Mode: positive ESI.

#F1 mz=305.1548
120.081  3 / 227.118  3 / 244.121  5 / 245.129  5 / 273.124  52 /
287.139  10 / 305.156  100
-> No confident match or formula. Retention time: 2.7 min.

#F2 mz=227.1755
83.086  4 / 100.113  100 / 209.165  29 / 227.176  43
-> Composition C12H23N2O2+; not identified further. Retention time: 2.7 min.
Peak assignments: 83.086 C6H11+; 100.113 C6H14N+; 209.165 C12H21N2O+ loss of H2O; 227.176 C12H23N2O2+ precursor

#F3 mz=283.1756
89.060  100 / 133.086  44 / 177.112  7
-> [M+H]+, C12H26O7, OCCOCCOCCOCCOCCOCCO, Hexaethylene glycol [level 2] No standard was run, so an isomer is possible. (Organic oxygen compounds / Organooxygen compounds). Retention time: 2.7 min.
Peak assignments: 89.060 C4H9O2+ (piece *CCOCCO); 133.086 C6H13O3+ (piece *CCOCCOCCO); 177.112 C8H17O4+ (piece *CCOCCOCCOCCO)

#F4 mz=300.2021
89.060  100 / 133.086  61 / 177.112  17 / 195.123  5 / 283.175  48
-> Best structure, with high confidence: Hexaethylene glycol, OCCOCCOCCOCCOCCOCCO (C12H26O7, [M+NH4]+). Likely class: Organooxygen compounds. Retention time: 2.7 min.
Possible structures for C12H26O7 [M+NH4]+ (probability): 0.95 Hexaethylene glycol, OCCOCCOCCOCCOCCOCCO; 0.05 something else
Peak assignments: 89.060 C4H9O2+ (piece *CCOCCO); 133.086 C6H13O3+ (piece *CCOCCOCCO); 195.123 C8H19O5+ (piece *OCCOCCOCCOCCO); 283.175 C12H27O7+ loss of NH3

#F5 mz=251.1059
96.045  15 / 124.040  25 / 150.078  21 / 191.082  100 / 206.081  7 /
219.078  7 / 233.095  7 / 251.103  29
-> Unknown. Retention time: 2.7 min.

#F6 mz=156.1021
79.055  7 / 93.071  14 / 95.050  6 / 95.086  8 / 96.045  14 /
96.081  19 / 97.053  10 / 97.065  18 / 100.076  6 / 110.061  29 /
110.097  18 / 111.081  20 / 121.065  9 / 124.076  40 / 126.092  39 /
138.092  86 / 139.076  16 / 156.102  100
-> Ion C8H14NO2+, likely [M+H]+ of C8H13NO2; structure open. Retention time: 2.7 min.
Peak assignments: 79.055 C6H7+ loss of C2H7NO2; 93.071 C7H9+ loss of CH5NO2; 95.050 C6H7O+ loss of C2H7NO; 95.086 C7H11+ loss of CH3NO2; 96.045 C5H6NO+ loss of C3H8O; 96.081 C6H10N+ loss of C2H4O2; 97.065 C6H9O+ loss of C2H5NO; 100.076 C5H10NO+ loss of C3H4O; 110.061 C6H8NO+ loss of C2H6O; 110.097 C7H12N+ loss of CH2O2; 111.081 C7H11O+ loss of CH3NO; 121.065 C8H9O+ loss of H2O + NH3; 124.076 C7H10NO+ loss of CH4O; 126.092 C7H12NO+ loss of CH2O; 138.092 C8H12NO+ loss of H2O; 139.076 C8H11O2+ loss of NH3; 156.102 C8H14NO2+ precursor

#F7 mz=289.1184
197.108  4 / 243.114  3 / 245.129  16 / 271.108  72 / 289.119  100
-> Composition C15H17N2O4+; not identified further. Retention time: 2.7 min.
Peak assignments: 197.108 C13H13N2+ loss of C2H4O4; 243.114 C14H15N2O2+ loss of CH2O2; 245.129 C14H17N2O2+ loss of CO2; 271.108 C15H15N2O3+ loss of H2O; 289.119 C15H17N2O4+ precursor

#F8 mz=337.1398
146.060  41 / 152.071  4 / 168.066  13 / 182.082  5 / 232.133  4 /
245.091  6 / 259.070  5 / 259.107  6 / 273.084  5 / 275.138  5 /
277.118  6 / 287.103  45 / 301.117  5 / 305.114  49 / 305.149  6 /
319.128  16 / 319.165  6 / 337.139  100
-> Ion C16H21N2O6+, likely [M+H]+ of C16H20N2O6; structure open. Retention time: 2.7 min.
Peak assignments: 146.060 C9H8NO+; 152.071 C8H10NO2+; 168.066 C8H10NO3+; 182.082 C9H12NO3+; 232.133 C14H18NO2+; 245.091 C10H15NO6+•; 259.107 C11H17NO6+•; 277.118 C14H17N2O4+ loss of C2H4O2; 287.103 C15H15N2O4+ loss of CH6O2; 305.114 C15H17N2O5+ loss of CH4O; 337.139 C16H21N2O6+ precursor

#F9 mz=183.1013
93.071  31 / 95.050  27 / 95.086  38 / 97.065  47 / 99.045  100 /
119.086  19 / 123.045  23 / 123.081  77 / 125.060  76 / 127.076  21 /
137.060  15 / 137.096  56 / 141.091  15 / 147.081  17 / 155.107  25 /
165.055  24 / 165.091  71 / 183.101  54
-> Composition C10H15O3+; not identified further. Retention time: 2.8 min.
Peak assignments: 93.071 C7H9+ loss of C3H6O3; 95.050 C6H7O+ loss of C4H8O2; 95.086 C7H11+ loss of C3H4O3; 97.065 C6H9O+ loss of C4H6O2; 99.045 C5H7O2+ loss of C5H8O; 119.086 C9H11+ loss of CH2O2 + H2O; 123.045 C7H7O2+ loss of C3H8O; 123.081 C8H11O+ loss of C2H4O2; 125.060 C7H9O2+ loss of C3H6O; 127.076 C7H11O2+ loss of C3H4O; 137.060 C8H9O2+ loss of C2H6O; 137.096 C9H13O+ loss of CH2O2; 141.091 C8H13O2+ loss of C2H2O; 147.081 C10H11O+ loss of 2 H2O; 155.107 C9H15O2+ loss of CO; 165.091 C10H13O2+ loss of H2O; 183.101 C10H15O3+ precursor

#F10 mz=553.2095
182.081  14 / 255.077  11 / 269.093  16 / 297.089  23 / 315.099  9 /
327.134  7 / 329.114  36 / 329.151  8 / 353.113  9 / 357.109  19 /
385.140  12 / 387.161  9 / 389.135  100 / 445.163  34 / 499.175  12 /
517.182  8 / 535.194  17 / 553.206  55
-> No annotation. Retention time: 2.8 min.

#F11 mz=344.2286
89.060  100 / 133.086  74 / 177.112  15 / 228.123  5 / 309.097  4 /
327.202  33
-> Best structure, with high confidence: heptaethylene glycol, OCCOCCOCCOCCOCCOCCOCCO (C14H30O8, [M+NH4]+). Likely class: Organooxygen compounds. Retention time: 2.8 min.
Possible structures for C14H30O8 [M+NH4]+ (probability): 0.95 heptaethylene glycol, OCCOCCOCCOCCOCCOCCOCCO; 0.05 something else
Peak assignments: 89.060 C4H9O2+ (piece *CCOCCO); 133.086 C6H13O3+ (piece *CCOCCOCCO); 177.112 C8H17O4+ (piece *CCOCCOCCOCCO); 228.123 C11H18NO4+; 327.202 C14H31O8+ loss of NH3

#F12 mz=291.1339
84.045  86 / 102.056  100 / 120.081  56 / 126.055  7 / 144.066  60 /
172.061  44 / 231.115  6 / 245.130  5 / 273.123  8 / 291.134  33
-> Composition C15H19N2O4+; not identified further. Retention time: 2.9 min.
Peak assignments: 84.045 C4H6NO+; 102.056 C4H8NO2+; 120.081 C8H10N+; 126.055 C6H8NO2+; 144.066 C6H10NO3+; 172.061 C7H10NO4+; 231.115 C13H15N2O2+ loss of C2H4O2; 245.130 C14H17N2O2+ loss of CH2O2; 291.134 C15H19N2O4+ precursor

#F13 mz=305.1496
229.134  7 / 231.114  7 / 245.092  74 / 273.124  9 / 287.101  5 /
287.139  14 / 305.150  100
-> Composition C16H21N2O4+; not identified further. Retention time: 2.9 min.
Peak assignments: 229.134 C14H17N2O+ loss of C2H4O3; 231.114 C13H15N2O2+ loss of C3H6O2; 245.092 C13H13N2O3+ loss of C3H8O; 273.124 C15H17N2O3+ loss of CH4O; 287.139 C16H19N2O3+ loss of H2O; 305.150 C16H21N2O4+ precursor

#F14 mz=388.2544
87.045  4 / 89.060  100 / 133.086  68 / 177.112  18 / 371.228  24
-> Best structure, with high confidence: Octaethylene glycol, OCCOCCOCCOCCOCCOCCOCCOCCO (C16H34O9, [M+NH4]+). Retention time: 2.9 min.
Possible structures for C16H34O9 [M+NH4]+ (probability): 0.91 Octaethylene glycol, OCCOCCOCCOCCOCCOCCOCCOCCO; 0.09 something else
Peak assignments: 87.045 C4H7O2+; 89.060 C4H9O2+ (piece *CCOCCO); 133.086 C6H13O3+ (piece *CCOCCOCCO); 177.112 C8H17O4+ (piece *CCOCCOCCOCCO); 371.228 C16H35O9+ loss of NH3

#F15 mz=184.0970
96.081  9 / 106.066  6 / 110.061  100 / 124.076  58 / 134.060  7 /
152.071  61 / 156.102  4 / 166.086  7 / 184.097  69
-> Ion C9H14NO3+, likely [M+H]+ of C9H13NO3; structure open. Retention time: 3.0 min.
Peak assignments: 96.081 C6H10N+ loss of C3H4O3; 106.066 C7H8N+ loss of C2H6O3; 110.061 C6H8NO+ loss of C3H6O2; 124.076 C7H10NO+ loss of C2H4O2; 134.060 C8H8NO+ loss of CH6O2; 152.071 C8H10NO2+ loss of CH4O; 156.102 C8H14NO2+ loss of CO; 166.086 C9H12NO2+ loss of H2O; 184.097 C9H14NO3+ precursor

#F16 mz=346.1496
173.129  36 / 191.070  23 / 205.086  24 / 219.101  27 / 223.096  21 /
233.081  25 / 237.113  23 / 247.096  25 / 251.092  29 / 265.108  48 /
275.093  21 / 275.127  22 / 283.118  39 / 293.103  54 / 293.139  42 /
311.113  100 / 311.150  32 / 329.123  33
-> Ion C15H24NO8+, likely [M+NH4]+ of C15H20O8; structure open. Retention time: 3.1 min.
Peak assignments: 223.096 C12H15O4+; 233.081 C13H13O4+; 237.113 C13H17O4+; 247.096 C14H15O4+ loss of CH9NO4; 251.092 C13H15O5+ loss of C2H9NO3; 265.108 C14H17O5+ loss of CH7NO3; 275.093 C15H15O5+ loss of H9NO3; 283.118 C14H19O6+ loss of CH5NO2; 293.103 C15H17O6+ loss of 2 H2O + NH3; 311.113 C15H19O7+ loss of H2O + NH3; 329.123 C15H21O8+ loss of NH3

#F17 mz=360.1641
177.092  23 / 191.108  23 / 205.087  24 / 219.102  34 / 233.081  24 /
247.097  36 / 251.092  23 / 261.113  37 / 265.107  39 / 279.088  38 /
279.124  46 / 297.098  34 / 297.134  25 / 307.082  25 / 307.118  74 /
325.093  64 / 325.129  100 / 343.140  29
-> Ion C16H26NO8+, likely [M+NH4]+ of C16H22O8; structure open. Retention time: 3.1 min.
Peak assignments: 177.092 C11H13O2+; 191.108 C12H15O2+; 219.102 C13H15O3+; 233.081 C13H13O4+; 247.097 C14H15O4+; 251.092 C13H15O5+; 261.113 C15H17O4+ loss of CH9NO4; 265.107 C14H17O5+ loss of C2H9NO3; 279.088 C14H15O6+ loss of C2H11NO2; 279.124 C15H19O5+ loss of CH7NO3; 297.098 C14H17O7+ loss of C2H9NO; 297.134 C15H21O6+ loss of CH5NO2; 307.118 C16H19O6+ loss of 2 H2O + NH3; 325.129 C16H21O7+ loss of H2O + NH3; 343.140 C16H23O8+ loss of NH3

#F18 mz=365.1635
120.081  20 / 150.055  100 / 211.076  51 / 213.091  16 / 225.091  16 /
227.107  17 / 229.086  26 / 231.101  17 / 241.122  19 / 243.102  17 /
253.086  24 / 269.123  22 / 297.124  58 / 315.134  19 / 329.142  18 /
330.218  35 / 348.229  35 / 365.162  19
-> Not annotated. Retention time: 3.1 min.

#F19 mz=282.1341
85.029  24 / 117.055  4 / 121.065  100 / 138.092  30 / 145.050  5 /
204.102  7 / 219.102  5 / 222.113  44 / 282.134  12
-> Composition C14H20NO5+; not identified further. Likely class: Phenols. Retention time: 3.1 min.
Peak assignments: 85.029 C4H5O2+; 117.055 C5H9O3+; 121.065 C8H9O+; 138.092 C8H12NO+; 145.050 C6H9O4+; 204.102 C12H14NO2+ loss of C2H6O3; 219.102 C13H15O3+ loss of CH5NO2; 222.113 C12H16NO3+ loss of C2H4O2; 282.134 C14H20NO5+ precursor

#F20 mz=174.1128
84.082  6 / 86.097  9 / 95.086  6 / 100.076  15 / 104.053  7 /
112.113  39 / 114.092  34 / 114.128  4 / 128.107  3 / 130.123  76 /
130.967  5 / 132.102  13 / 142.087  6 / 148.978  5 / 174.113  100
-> Composition C8H16NO3+; not identified further. May be an in-source fragment. Retention time: 3.1 min.
Peak assignments: 84.082 C5H10N+ loss of C3H6O3; 86.097 C5H12N+ loss of C3H4O3; 95.086 C7H11+ loss of CH5NO3; 100.076 C5H10NO+ loss of C3H6O2; 112.113 C7H14N+ loss of CH2O3; 114.092 C6H12NO+ loss of C2H4O2; 128.107 C7H14NO+ loss of CH2O2; 130.123 C7H16NO+ loss of CO2; 132.102 C6H14NO2+ loss of C2H2O; 142.087 C7H12NO2+ loss of CH4O; 174.113 C8H16NO3+ precursor

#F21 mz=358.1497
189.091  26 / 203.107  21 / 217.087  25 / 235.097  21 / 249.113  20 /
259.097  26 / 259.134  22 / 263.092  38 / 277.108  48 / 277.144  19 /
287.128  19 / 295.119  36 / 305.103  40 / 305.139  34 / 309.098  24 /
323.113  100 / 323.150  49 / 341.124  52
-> Ion C16H24NO8+, likely [M+NH4]+ of C16H20O8; structure open. Retention time: 3.2 min.
Peak assignments: 189.091 C12H13O2+; 203.107 C13H15O2+; 217.087 C13H13O3+; 235.097 C13H15O4+; 249.113 C14H17O4+; 259.097 C15H15O4+ loss of CH9NO4; 263.092 C14H15O5+ loss of C2H9NO3; 277.108 C15H17O5+ loss of CH7NO3; 295.119 C15H19O6+ loss of CH5NO2; 305.103 C16H17O6+ loss of 2 H2O + NH3; 309.098 C15H17O7+ loss of CH7NO; 323.113 C16H19O7+ loss of H2O + NH3; 341.124 C16H21O8+ loss of NH3

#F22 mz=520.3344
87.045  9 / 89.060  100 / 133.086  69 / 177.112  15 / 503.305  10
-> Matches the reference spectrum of undecaethylene glycol. Formula C22H46O12, ion [M+NH4]+, structure OCCOCCOCCOCCOCCOCCOCCOCCOCCOCCOCCO. Stereochemistry is not determined. (Organooxygen compounds). Retention time: 3.2 min.
Peak assignments: 87.045 C4H7O2+; 89.060 C4H9O2+ (piece *CCOCCO); 133.086 C6H13O3+ (piece *CCOCCOCCO); 177.112 C8H17O4+ (piece *CCOCCOCCOCCO)

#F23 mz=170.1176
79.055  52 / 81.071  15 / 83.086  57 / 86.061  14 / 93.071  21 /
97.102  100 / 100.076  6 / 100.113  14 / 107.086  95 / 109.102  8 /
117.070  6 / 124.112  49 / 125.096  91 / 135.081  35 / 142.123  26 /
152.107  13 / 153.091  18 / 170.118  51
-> Composition C9H16NO2+; not identified further. Retention time: 3.2 min.
Peak assignments: 79.055 C6H7+ loss of C3H9NO2; 81.071 C6H9+ loss of C3H7NO2; 83.086 C6H11+ loss of C3H5NO2; 86.061 C4H8NO+ loss of C5H8O; 93.071 C7H9+ loss of C2H7NO2; 97.102 C7H13+ loss of C2H3NO2; 100.076 C5H10NO+ loss of C4H6O; 100.113 C6H14N+ loss of C3H2O2; 107.086 C8H11+ loss of CH5NO2; 109.102 C8H13+ loss of CH3NO2; 117.070 C9H9+ loss of 2 H2O + NH3; 124.112 C8H14N+ loss of CH2O2; 125.096 C8H13O+ loss of CH3NO; 135.081 C9H11O+ loss of H2O + NH3; 142.123 C8H16NO+ loss of CO; 152.107 C9H14NO+ loss of H2O; 153.091 C9H13O2+ loss of NH3; 170.118 C9H16NO2+ precursor

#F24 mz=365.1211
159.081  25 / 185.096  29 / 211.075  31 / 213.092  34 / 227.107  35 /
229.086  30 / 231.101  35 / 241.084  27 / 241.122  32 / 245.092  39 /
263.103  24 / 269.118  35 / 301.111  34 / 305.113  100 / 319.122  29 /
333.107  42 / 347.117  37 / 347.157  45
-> No annotation. Retention time: 3.2 min.

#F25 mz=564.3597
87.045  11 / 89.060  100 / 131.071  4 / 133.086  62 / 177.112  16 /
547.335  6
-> Level 2: dodecaethylene glycol | C24H50O13 | [M+NH4]+ | OCCOCCOCCOCCOCCOCCOCCOCCOCCOCCOCCOCCO. Compound class: Organic oxygen compounds > Organooxygen compounds. Retention time: 3.2 min.
Peak assignments: 87.045 C4H7O2+; 89.060 C4H9O2+ (piece *CCOCCO); 131.071 C6H11O3+; 133.086 C6H13O3+ (piece *CCOCCOCCO); 177.112 C8H17O4+ (piece *CCOCCOCCOCCO); 547.335 C24H51O13+ loss of NH3

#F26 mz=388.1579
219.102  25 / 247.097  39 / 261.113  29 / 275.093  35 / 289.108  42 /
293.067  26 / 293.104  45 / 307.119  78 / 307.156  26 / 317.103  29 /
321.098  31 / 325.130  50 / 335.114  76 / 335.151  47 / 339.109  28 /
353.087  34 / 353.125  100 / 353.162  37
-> Composition C17H26NO9+; not identified further. Retention time: 3.2 min.
Peak assignments: 219.102 C13H15O3+; 247.097 C14H15O4+; 261.113 C15H17O4+; 275.093 C15H15O5+; 289.108 C16H17O5+ loss of CH9NO4; 293.067 C14H13O7+ loss of C3H13NO2; 293.104 C15H17O6+ loss of C2H9NO3; 307.119 C16H19O6+ loss of CH7NO3; 317.103 C17H17O6+ loss of H9NO3; 321.098 C16H17O7+ loss of CH9NO2; 325.130 C16H21O7+ loss of CH5NO2; 335.114 C17H19O7+ loss of 2 H2O + NH3; 339.109 C16H19O8+ loss of CH7NO; 353.125 C17H21O8+ loss of H2O + NH3

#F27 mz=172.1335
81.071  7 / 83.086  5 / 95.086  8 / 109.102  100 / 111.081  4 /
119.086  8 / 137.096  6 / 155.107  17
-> Ion C9H18NO2+, likely [M+NH4]+ of C9H14O2; structure open. Retention time: 3.3 min.
Peak assignments: 81.071 C6H9+ loss of C3H9NO2; 83.086 C6H11+ loss of C3H7NO2; 95.086 C7H11+ loss of C2H7NO2; 109.102 C8H13+ loss of CH5NO2; 111.081 C7H11O+ loss of C2H7NO; 119.086 C9H11+ loss of 2 H2O + NH3; 137.096 C9H13O+ loss of H2O + NH3; 155.107 C9H15O2+ loss of NH3

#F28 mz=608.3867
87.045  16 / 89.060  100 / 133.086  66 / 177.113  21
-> Best structure, with high confidence: HO-PEG13-OH, OCCOCCOCCOCCOCCOCCOCCOCCOCCOCCOCCOCCOCCO (C26H54O14, [M+NH4]+). Likely class: Organooxygen compounds. Retention time: 3.3 min.
Possible structures for C26H54O14 [M+NH4]+ (probability): 0.97 HO-PEG13-OH, OCCOCCOCCOCCOCCOCCOCCOCCOCCOCCOCCOCCOCCO; 0.03 something else
Peak assignments: 87.045 C4H7O2+; 89.060 C4H9O2+ (piece *CCOCCO); 133.086 C6H13O3+ (piece *CCOCCOCCO); 177.113 C8H17O4+ (piece *CCOCCOCCOCCO)

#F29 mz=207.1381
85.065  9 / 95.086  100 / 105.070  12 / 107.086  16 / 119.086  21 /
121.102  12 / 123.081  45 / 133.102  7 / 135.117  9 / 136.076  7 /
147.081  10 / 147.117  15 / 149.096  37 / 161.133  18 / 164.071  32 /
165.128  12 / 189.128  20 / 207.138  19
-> Composition C13H19O2+; not identified further. Retention time: 3.3 min.
Possible structures for C13H18O2 [M+H]+ (probability): 0.08 4-Oxo-b-ionone, CC(=O)C=CC1=C(C)C(=O)CCC1(C)C; 0.05 3,5,5-trimethyl-4-[(E)-3-oxobut-1-enyl]cyclohex-2-en-1-one, CC(=O)C=CC1C(C)=CC(=O)CC1(C)C; 0.87 something else
Peak assignments: 85.065 C5H9O+; 95.086 C7H11+; 105.070 C8H9+; 107.086 C8H11+; 119.086 C9H11+ loss of C4H8O2; 121.102 C9H13+ loss of C4H6O2; 123.081 C8H11O+ loss of C5H8O; 133.102 C10H13+ loss of C3H6O2; 135.117 C10H15+ loss of C3H4O2; 147.081 C10H11O+ loss of C3H8O; 147.117 C11H15+ loss of C2H4O2; 149.096 C10H13O+ loss of C3H6O; 161.133 C12H17+ loss of CH2O2; 165.128 C11H17O+ loss of C2H2O; 189.128 C13H17O+ loss of H2O; 207.138 C13H19O2+ precursor

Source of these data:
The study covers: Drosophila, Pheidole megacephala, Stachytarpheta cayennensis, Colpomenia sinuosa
Instrument: Q Exactive
Run details: extract: methanol (100%); material: seawater dissolved organic matter; latitude and longitude as deposited: 21.63 N, 158.05 W; method: C18 reverse phase, positive mode, Q Exactive
Study: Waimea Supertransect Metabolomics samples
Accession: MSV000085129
